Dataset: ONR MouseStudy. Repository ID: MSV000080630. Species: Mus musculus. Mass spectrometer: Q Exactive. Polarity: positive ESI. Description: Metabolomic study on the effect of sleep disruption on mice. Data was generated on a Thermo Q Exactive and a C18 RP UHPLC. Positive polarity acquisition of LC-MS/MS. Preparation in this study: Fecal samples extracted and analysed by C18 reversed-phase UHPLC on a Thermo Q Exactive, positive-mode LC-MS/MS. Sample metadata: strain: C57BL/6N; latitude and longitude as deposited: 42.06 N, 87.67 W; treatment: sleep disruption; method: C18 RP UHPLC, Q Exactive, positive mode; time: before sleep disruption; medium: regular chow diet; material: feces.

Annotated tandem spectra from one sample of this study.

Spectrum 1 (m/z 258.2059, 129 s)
70.065	37	C4H8N+
72.081	17	C4H10N+
81.070	19	C6H9+
84.081	33	C5H10N+
95.086	17	C7H11+
193.122	22
211.132	15
222.185	58	C14H24NO+ loss of 2 H2O
240.196	371	C14H26NO2+ loss of H2O
241.199	71
258.206	999	precursor
ID: Ion C14H28NO3+, likely [M+H]+ of C14H27NO3; structure open.
Ranked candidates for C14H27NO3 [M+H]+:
- CC1NC(CCCCCCCC(=O)O)CCC1O, p=21%
- not listed, p=79%

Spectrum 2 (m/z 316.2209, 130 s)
70.066	115	C4H8N+
72.081	47	C4H10N+
84.081	95	C5H10N+
85.028	59	C4H5O2+
86.097	921	C5H12N+
87.100	52
109.101	325	C8H13+
120.081	53	C8H10N+
132.102	58	C6H14NO2+
155.106	54	C9H15O2+
157.134	999	C8H17N2O+
158.137	78
185.128	275	C9H17N2O2+
271.108	47
ID: Ion C15H30N3O4+, likely [M+H]+ of C15H29N3O4; structure open.
Ranked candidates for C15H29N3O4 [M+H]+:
- Ala-Ile-Ile, CCC(C)C(NC(=O)C(NC(=O)C(C)N)C(C)CC)C(=O)O, p=8%
- Ala-Ile-Leu, CCC(C)C(NC(=O)C(C)N)C(=O)NC(CC(C)C)C(=O)O, p=6%
- Ala-Leu-Ile, CCC(C)C(NC(=O)C(CC(C)C)NC(=O)C(C)N)C(=O)O, p=5%
- Ala-Leu-Leu, CC(C)CC(NC(=O)C(CC(C)C)NC(=O)C(C)N)C(=O)O, p=3%
- not listed, p=78%

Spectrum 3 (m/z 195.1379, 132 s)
79.054	95	C6H7+
93.070	126	C7H9+
107.086	61	C8H11+ loss of C4H8O2
125.060	44	C7H9O2+ loss of C5H10
133.101	91	C10H13+ loss of C2H6O2
135.044	54
135.117	999	C10H15+ loss of C2H4O2
136.120	129
149.132	45	C11H17+ loss of CH2O2
177.127	62	C12H17O+ loss of H2O
195.138	62	precursor
ID: Composition C12H19O2+; not identified further.

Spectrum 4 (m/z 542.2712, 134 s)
70.065	344	C4H8N+
72.081	149	C4H10N+
84.044	101	C4H6NO+
84.081	153	C5H10N+
86.097	999	C5H12N+
116.070	98	C5H10NO2+
120.081	136	C8H10N+
187.144	193	C9H19N2O2+
200.092	114	C9H14NO4+
221.128	132	C12H17N2O2+
265.154	258	C14H21N2O3+
279.134	154	C14H19N2O4+
279.170	190	C15H23N2O3+
293.149	154	C15H21N2O4+
295.164	307	C15H23N2O4+
313.177	138	C15H25N2O5+
323.161	130	C16H23N2O5+
458.230	216	C24H32N3O6+ loss of CH8O4
ID: Ion C25H40N3O10+, likely [M+H]+ of C25H39N3O10; structure open.
Ranked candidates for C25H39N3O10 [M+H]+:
- CC(C)CC(NC(=O)C(NCC(=O)C(O)C(O)C(O)CO)C(C)O)C(=O)NC(Cc1ccccc1)C(=O)O (in silico), p=16%
- CCC(C)C(NC(=O)C(NCC(=O)C(O)C(O)C(O)CO)C(C)O)C(=O)NC(Cc1ccccc1)C(=O)O (in silico), p=3%
- not listed, p=81%

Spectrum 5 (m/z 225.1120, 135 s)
91.054	129	C7H7+
117.070	75	C9H9+
119.086	999	C9H11+
120.089	110
125.060	68	C7H9O2+
133.101	241	C10H13+ loss of C2H4O4
137.096	285	C9H13O+ loss of C3H4O3
147.080	80	C10H11O+ loss of C2H6O3
161.096	350	C11H13O+ loss of CH2O2 + H2O
162.099	50
165.091	330	C10H13O2+ loss of C2H4O2
166.094	41
179.107	435	C11H15O2+ loss of CH2O2
180.110	62
189.091	81	C12H13O2+ loss of 2 H2O
207.101	44	C12H15O3+ loss of H2O
ID: Composition C12H17O4+; not identified further.

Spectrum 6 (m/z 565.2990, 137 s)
70.065	70	C4H8N+
72.081	66	C4H10N+
86.097	999	C5H12N+
87.100	51
120.081	77	C8H10N+
129.102	83	C6H13N2O+
189.124	52	C8H17N2O3+
199.180	229	C11H23N2O+
221.129	221	C12H17N2O2+
227.175	64	C12H23N2O2+
249.123	105	C13H17N2O3+
306.144	169	C15H20N3O4+
377.182	104	C18H25N4O5+
ID: Ion C26H41N6O8+, likely [M+H]+ of C26H40N6O8; structure open. Class: Polypeptides.

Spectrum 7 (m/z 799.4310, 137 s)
70.065	412	C4H8N+
84.045	397	C4H6NO+
86.097	393	C5H12N+
101.071	999	C4H9N2O+
115.087	79	C5H11N2O+
129.066	72	C5H9N2O2+
129.102	84	C6H13N2O+
130.050	67	C5H8NO3+
147.076	65	C5H11N2O3+
157.097	137	C7H13N2O2+
185.092	74	C8H13N2O3+
197.129	84	C10H17N2O2+
225.123	67	C11H17N2O3+
226.119	210	C10H16N3O3+
278.112	61
313.149	116
426.234	87
ID: Ion C34H59N10O12+, likely [M+H]+ of C34H58N10O12; structure open.

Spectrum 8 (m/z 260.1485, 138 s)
57.070	111	C4H9+
70.065	229	C4H8N+
81.070	119	C6H9+
84.081	214	C5H10N+
85.029	473	C4H5O2+
119.086	366	C9H11+
125.096	108	C8H13O+
133.101	129	C10H13+
137.096	106	C9H13O+
161.096	284	C11H13O+ loss of CH9NO4
165.091	487	C10H13O2+ loss of C2H9NO3
179.107	999	C11H15O2+ loss of CH7NO3
180.110	133
189.091	142	C12H13O2+ loss of H9NO3
207.102	314	C12H15O3+ loss of 2 H2O + NH3
225.112	553	C12H17O4+ loss of H2O + NH3
242.139	166	C12H20NO4+ loss of H2O
243.122	145	C12H19O5+ loss of NH3
ID: Level 3: CAR 5:1;O | C12H21NO5 | [M+H]+. The places of the oxygens and of any double bond are not determined.

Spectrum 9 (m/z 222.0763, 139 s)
162.055	999	C9H8NO2+ loss of C2H4O2
163.059	114
190.050	117	C10H8NO3+ loss of CH4O
ID: Ion C11H12NO4+, likely [M+H]+ of C11H11NO4; structure open.
Ranked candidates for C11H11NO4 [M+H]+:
- Methyl 5-hydroxyoxindole-3-acetate, COC(=O)CC1C(=O)Nc2ccc(O)cc21, p=12%
- not listed, p=88%

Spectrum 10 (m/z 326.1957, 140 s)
57.034	260	C3H5O+
60.081	212	C3H10N+
70.065	116	C4H8N+
81.070	81	C6H9+
84.081	173	C5H10N+
85.029	539	C4H5O2+
86.097	131	C5H12N+
99.044	96	C5H7O2+
109.065	270	C7H9O+
126.091	91	C7H12NO+
136.076	142	C8H10NO+
137.096	69	C9H13O+
164.071	999	C9H10NO2+
165.074	149
165.091	120	C10H13O2+
182.081	656	C9H12NO3+
183.084	95
326.196	674	precursor
ID: [M+H]+ of CAR 10:3;O, C17H27NO5 (rule-based lipid annotation). Only the carbons, unsaturation and extra oxygens of the chain are known.

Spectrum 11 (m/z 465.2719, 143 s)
70.065	59	C4H8N+
72.081	382	C4H10N+
86.097	433	C5H12N+
110.071	56	C5H8N3+
120.081	999	C8H10N+
121.084	76
185.165	464	C10H21N2O+
186.168	48
213.160	324	C11H21N2O2+
233.165	46	C14H21N2O+
235.108	76	C12H15N2O3+
253.118	418	C12H17N2O4+
254.121	69
ID: Composition C23H37N4O6+; not identified further. Class: Polypeptides.

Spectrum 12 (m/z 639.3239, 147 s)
70.065	167	C4H8N+
86.097	375	C5H12N+
116.071	999	C5H10NO2+
120.081	661	C8H10N+
187.144	232	C9H19N2O2+
200.092	215	C9H14NO4+
218.102	212	C9H16NO5+
251.139	347	C13H19N2O3+
263.139	938	C14H19N2O3+
265.154	446	C14H21N2O3+
269.149	204	C13H21N2O4+
279.133	278	C14H19N2O4+
293.149	265	C15H21N2O4+
295.165	635	C15H23N2O4+
313.175	388	C15H25N2O5+
323.160	456	C16H23N2O5+
331.186	233	C15H27N2O6+
470.229	190
ID: Ion C30H47N4O11+, likely [M+H]+ of C30H46N4O11; structure open. Class: Carboxylic acids and derivatives.
Ranked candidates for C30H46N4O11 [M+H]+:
- CC(C)CC(NC(=O)C(NCC(=O)C(O)C(O)C(O)CO)C(C)O)C(=O)NC(Cc1ccccc1)C(=O)N1CCCC1C(=O)O (in silico), p=18%
- not listed, p=82%

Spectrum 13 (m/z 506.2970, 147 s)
70.065	364	C4H8N+
72.081	589	C4H10N+
84.044	279	C4H6NO+
84.081	323	C5H10N+
86.097	999	C5H12N+
101.071	402	C4H9N2O+
110.071	216	C5H8N3+
120.081	263	C8H10N+
129.102	126	C6H13N2O+
130.086	136	C6H12NO2+
166.086	216	C9H12NO2+
185.165	299	C10H21N2O+
213.160	162	C11H21N2O2+
231.114	134	C13H15N2O2+
276.134	567	C14H18N3O3+
277.116	325	C9H17N4O6+
294.143	229	C14H20N3O4+
423.322	198
ID: Ion C25H40N5O6+, likely [M+H]+ of C25H39N5O6; structure open. Class: Polypeptides.
Ranked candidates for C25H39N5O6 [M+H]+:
- CCC(C)C(N)C(=O)NC(C(=O)NC(CCC(N)=O)C(=O)NC(Cc1ccccc1)C(=O)O)C(C)C (in silico), p=20%
- not listed, p=80%

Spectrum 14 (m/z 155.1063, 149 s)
55.055	112	C4H7+
59.050	53	C3H7O+ loss of C6H8O
67.055	999	C5H7+ loss of C4H8O2
68.058	65
72.937	82
81.070	141	C6H9+ loss of C3H6O2
83.086	82	C6H11+ loss of C3H4O2
91.054	43	C7H7+ loss of C2H8O2
109.101	328	C8H13+ loss of CH2O2
110.071	63
113.964	181
131.974	78
ID: Composition C9H15O2+; not identified further. Possibly formed in the source.

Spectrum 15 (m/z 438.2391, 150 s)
72.081	491	C4H10N+
84.081	102
86.097	115
147.044	932	C9H7O2+
148.047	71
201.054	245
203.118	78	C12H15N2O+
204.102	999	C12H14NO2+
205.105	139
221.129	113	C12H17N2O2+
256.060	145
274.191	93	C16H24N3O+
275.174	208	C16H23N2O2+
292.201	649	C16H26N3O2+
293.205	127
323.091	269
422.160	185
438.239	461	precursor
ID: Formula C25H31N3O4, ion [M+H]+. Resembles Dicoumaroyl Spermidine (O=C(C=Cc1ccc(O)cc1)NCCCCNCCCNC(=O)C=Cc1ccc(O)cc1) but not peak for peak; possibly an isomer.

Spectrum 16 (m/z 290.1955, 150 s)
62.061	415	C2H8NO+
81.070	105	C6H9+
84.081	59	C5H10N+
95.086	54	C7H11+
107.086	48	C8H11+
109.065	69	C7H9O+
119.085	51	C9H11+
133.101	50	C10H13+
135.080	56	C9H11O+
147.117	142	C11H15+
157.101	49	C12H13+
160.063	60
175.112	67	C12H15O+
236.164	297	C14H22NO2+ loss of 3 H2O
254.175	999	C14H24NO3+ loss of 2 H2O
255.179	181
272.185	500	C14H26NO4+ loss of H2O
273.188	123
ID: Ion C14H28NO5+, likely [M+H]+ of C14H27NO5; structure open.

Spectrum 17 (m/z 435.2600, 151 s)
70.065	80	C4H8N+
72.081	539	C4H10N+
84.081	83	C5H10N+
86.097	605	C5H12N+
88.039	93	C3H6NO2+
116.071	48	C5H10NO2+
120.081	999	C8H10N+
121.084	86
185.165	578	C10H21N2O+
186.169	60
213.160	317	C11H21N2O2+
223.108	655	C11H15N2O3+
224.111	89
233.165	49	C14H21N2O+
265.085	50
291.065	95
348.123	316
419.197	187
ID: Ion C22H35N4O5+, likely [M+H]+ of C22H34N4O5; structure open. Class: Polypeptides.
Ranked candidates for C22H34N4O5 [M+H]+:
- CC(C)CC(NC(=O)C(N)C(C)C)C(=O)NC(Cc1ccccc1)C(=O)NCC(=O)O (in silico), p=12%
- CCC(C)C(NC(=O)C(N)C(C)C)C(=O)NC(Cc1ccccc1)C(=O)NCC(=O)O (in silico), p=3%
- not listed, p=85%

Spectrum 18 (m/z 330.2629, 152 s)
70.065	37	C4H8N+
81.070	25	C6H9+
84.081	41	C5H10N+
86.096	60	C5H12N+
110.072	28
117.037	40
120.081	39	C8H10N+
130.123	27	C7H16NO+
133.101	21	C10H13+
149.060	39	C9H9O2+
149.133	23	C11H17+
227.164	21	C13H23O3+
268.227	30	C16H30NO2+ loss of C2H6O2
294.242	199	C18H32NO2+ loss of 2 H2O
295.246	38
312.253	180	C18H34NO3+ loss of H2O
313.256	40
330.263	999	precursor
ID: Ion C18H36NO4+, likely [M+H]+ of C18H35NO4; structure open.
Ranked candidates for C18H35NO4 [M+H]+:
- CC1NC(CCCCCCCCCC(O)CC(=O)O)CCC1O, p=6%
- CC(O)C1CCC(CCCCCCCCCC(O)CC(=O)O)N1, p=4%
- not listed, p=90%

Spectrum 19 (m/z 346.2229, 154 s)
60.081	158	C3H10N+
69.070	81	C5H9+
70.065	70	C4H8N+
81.070	83	C6H9+
84.081	98	C5H10N+
85.029	999	C4H5O2+
86.097	116	C5H12N+
93.070	68	C7H9+
95.086	92	C7H11+
97.101	77	C7H13+
121.101	86
139.112	272	C9H15O+
157.122	72	C9H17O2+
241.143	653	C13H21O4+
242.147	89
273.184	112
329.113	121
346.223	894	precursor
ID: Level 3: CAR 10:1;O2 | C17H31NO6 | [M+H]+.

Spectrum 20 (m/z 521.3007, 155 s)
70.065	264	C4H8N+
72.081	192	C4H10N+
84.081	151	C5H10N+
86.097	409	C5H12N+
100.076	252	C5H10NO+
110.071	78	C5H8N3+
116.071	472	C5H10NO2+
118.086	999	C5H12NO2+
120.081	319	C8H10N+
128.071	82	C6H10NO2+
136.076	99	C8H10NO+
215.140	61	C10H19N2O3+
231.170	808	C11H23N2O3+
232.173	91
259.165	403	C12H23N2O4+
260.167	60
263.139	365	C14H19N2O3+
406.234	156	C21H32N3O5+
ID: Ion C26H41N4O7+, likely [M+H]+ of C26H40N4O7; structure open.

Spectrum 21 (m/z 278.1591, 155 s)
67.055	48	C5H7+
97.101	49	C7H13+
107.086	52	C8H11+
125.096	108	C8H13O+
127.112	106	C8H15O+
133.101	118	C10H13+
151.112	90	C10H15O+
153.091	140	C9H13O2+
161.096	78	C11H13O+
171.102	90	C9H15O3+
179.107	118	C11H15O2+ loss of CH9NO4
189.112	108	C9H17O4+ loss of C3H7NO2
197.117	999	C11H17O3+ loss of CH7NO3
198.120	148
215.128	741	C11H19O4+ loss of CH5NO2
216.131	114
225.112	194	C12H17O4+ loss of 2 H2O + NH3
243.123	66	C12H19O5+ loss of H2O + NH3
ID: Ion C12H24NO6+, likely [M+NH4]+ of C12H20O6; structure open.
Ranked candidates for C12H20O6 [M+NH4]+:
- O=C(O)CCCCCCCC(=O)CC(O)C(=O)O (in silico), p=14%
- 8-[(2S,4S)-2,4-dihydroxy-3-oxooxolan-2-yl]octanoic acid, O=C(O)CCCCCCCC1(O)OCC(O)C1=O, p=9%
- not listed, p=77%

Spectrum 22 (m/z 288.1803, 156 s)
62.060	180	C2H8NO+
67.055	68	C5H7+
70.066	63	C4H8N+
84.081	91	C5H10N+
109.101	68	C8H13+
111.044	156	C6H7O2+
145.101	67	C11H13+
153.127	76	C10H17O+
163.112	199	C11H15O+
173.096	67	C12H13O+
181.122	216	C11H17O2+
191.107	259	C12H15O2+ loss of C2H11NO3
227.128	277	C12H19O4+ loss of C2H7NO
252.159	513	C14H22NO3+ loss of 2 H2O
253.165	89
270.170	999	C14H24NO4+ loss of H2O
271.173	222
288.179	110	precursor
ID: Ion C14H26NO5+, likely [M+H]+ of C14H25NO5; structure open.
Ranked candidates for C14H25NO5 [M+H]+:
- O=C(O)CCCCCCCC(=O)CCC(=O)NCCO, p=31%
- not listed, p=69%

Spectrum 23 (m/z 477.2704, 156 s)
70.065	142	C4H8N+
74.060	59	C3H8NO+
84.081	75	C5H10N+
86.097	198	C5H12N+
101.071	99	C4H9N2O+
116.071	826	C5H10NO2+
120.081	799	C8H10N+
121.084	53
150.058	43
187.144	999	C9H19N2O2+
188.147	94
215.139	595	C10H19N2O3+
216.142	65
263.139	671	C14H19N2O3+
264.142	112
317.185	41	C18H25N2O3+
362.208	97	C19H28N3O4+
ID: Ion C24H37N4O6+, likely [M+H]+ of C24H36N4O6; structure open. Class: Polypeptides.
Ranked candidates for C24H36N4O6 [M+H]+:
- CCC(C)C(NC(=O)C(N)C(C)O)C(=O)NC(Cc1ccccc1)C(=O)N1CCCC1C(=O)O (in silico), p=13%
- CC(C)CC(NC(=O)C(N)C(C)O)C(=O)NC(Cc1ccccc1)C(=O)N1CCCC1C(=O)O (in silico), p=8%
- not listed, p=79%

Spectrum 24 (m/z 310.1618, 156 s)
67.054	58	C5H7+
79.054	74	C6H7+
81.069	224	C6H9+
84.081	66	C5H10N+
93.070	78	C7H9+
95.086	60	C7H11+
99.080	113	C6H11O+
107.086	85	C8H11+
109.065	212	C7H9O+
119.085	54	C9H11+
121.101	62
123.080	77	C8H11O+
131.086	57	C10H11+
273.185	77
291.196	133
292.151	857	C14H23NNaO4+ loss of H2O
293.155	131
310.162	999	precursor
ID: Ion C14H25NNaO5+, likely [M+Na]+ of C14H25NO5; structure open. This ion alone may not settle the call.

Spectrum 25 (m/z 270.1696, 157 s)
81.070	47	C6H9+
84.081	122	C5H10N+
86.097	60	C5H12N+
110.060	54	C6H8NO+
112.112	63	C7H14N+
138.091	61	C8H12NO+
158.118	157	C8H16NO2+
234.149	68	C14H20NO2+ loss of 2 H2O
252.159	999	C14H22NO3+ loss of H2O
253.163	163
270.170	913	precursor
ID: Composition C14H24NO4+; not identified further.

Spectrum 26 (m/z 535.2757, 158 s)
70.065	323	C4H8N+
72.081	104	C4H10N+
84.081	188	C5H10N+
86.060	136	C4H8NO+
86.097	781	C5H12N+
110.071	133	C5H8N3+
116.071	999	C5H10NO2+
120.081	621	C8H10N+
132.066	775	C5H10NO3+
136.076	97	C8H10NO+
159.076	113	C6H11N2O3+
245.149	941	C11H21N2O4+
246.152	96
263.139	841	C14H19N2O3+
264.142	95
273.144	586	C12H21N2O5+
274.147	87
435.286	150	C24H39N2O5+ loss of C2N2O3
ID: Ion C26H39N4O8+, likely [M+H]+ of C26H38N4O8; structure open.

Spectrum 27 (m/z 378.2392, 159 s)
72.081	826	C4H10N+
86.097	999	C5H12N+
87.100	51
120.081	135	C8H10N+
166.086	129	C9H12NO2+
185.165	972	C10H21N2O+
186.168	113
213.160	382	C11H21N2O2+
214.163	43
279.170	93	C15H23N2O3+ loss of C5H9NO
ID: Ion C20H32N3O4+, likely [M+H]+ of C20H31N3O4; structure open. Class: Polypeptides.
Ranked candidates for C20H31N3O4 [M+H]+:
- Ile-Val-Phe, CCC(C)C(N)C(=O)NC(C(=O)NC(Cc1ccccc1)C(=O)O)C(C)C, p=44%
- Leu-Val-Phe, CC(C)CC(N)C(=O)NC(C(=O)NC(Cc1ccccc1)C(=O)O)C(C)C, p=4%
- Val-Ile-Phe, CCC(C)C(NC(=O)C(N)C(C)C)C(=O)NC(Cc1ccccc1)C(=O)O, p=3%
- not listed, p=49%

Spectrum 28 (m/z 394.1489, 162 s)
70.065	343
72.081	249
81.070	177	C6H9+
84.081	448
86.097	556
116.071	160
120.080	229
123.044	254	C7H7O2+
130.086	183
191.070	199	C11H11O3+
219.065	363	C12H11O4+
271.096	302	C16H15O4+
313.106	979	C18H17O5+ loss of CH7NO3
314.108	235
331.118	175	C18H19O6+ loss of CH5NO2
341.102	999	C19H17O6+ loss of 2 H2O + NH3
342.105	179
359.112	362	C19H19O7+ loss of H2O + NH3
ID: Composition C19H24NO8+; not identified further.

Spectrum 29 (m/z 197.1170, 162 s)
55.018	73	C3H3O+
67.055	243	C5H7+
69.070	75	C5H9+
81.070	219	C6H9+
83.049	77	C5H7O+
91.054	358	C7H7+
93.070	133	C7H9+
105.070	266	C8H9+ loss of C3H8O3
107.085	238	C8H11+ loss of C3H6O3
109.101	500	C8H13+ loss of C3H4O3
119.086	65	C9H11+ loss of C2H6O3
123.117	67	C9H15+ loss of C2H2O3
133.101	999	C10H13+ loss of CH2O2 + H2O
134.105	119
151.112	427	C10H15O+ loss of CH2O2
151.136	71
161.096	204	C11H13O+ loss of 2 H2O
179.107	129	C11H15O2+ loss of H2O
ID: Composition C11H17O3+; not identified further.
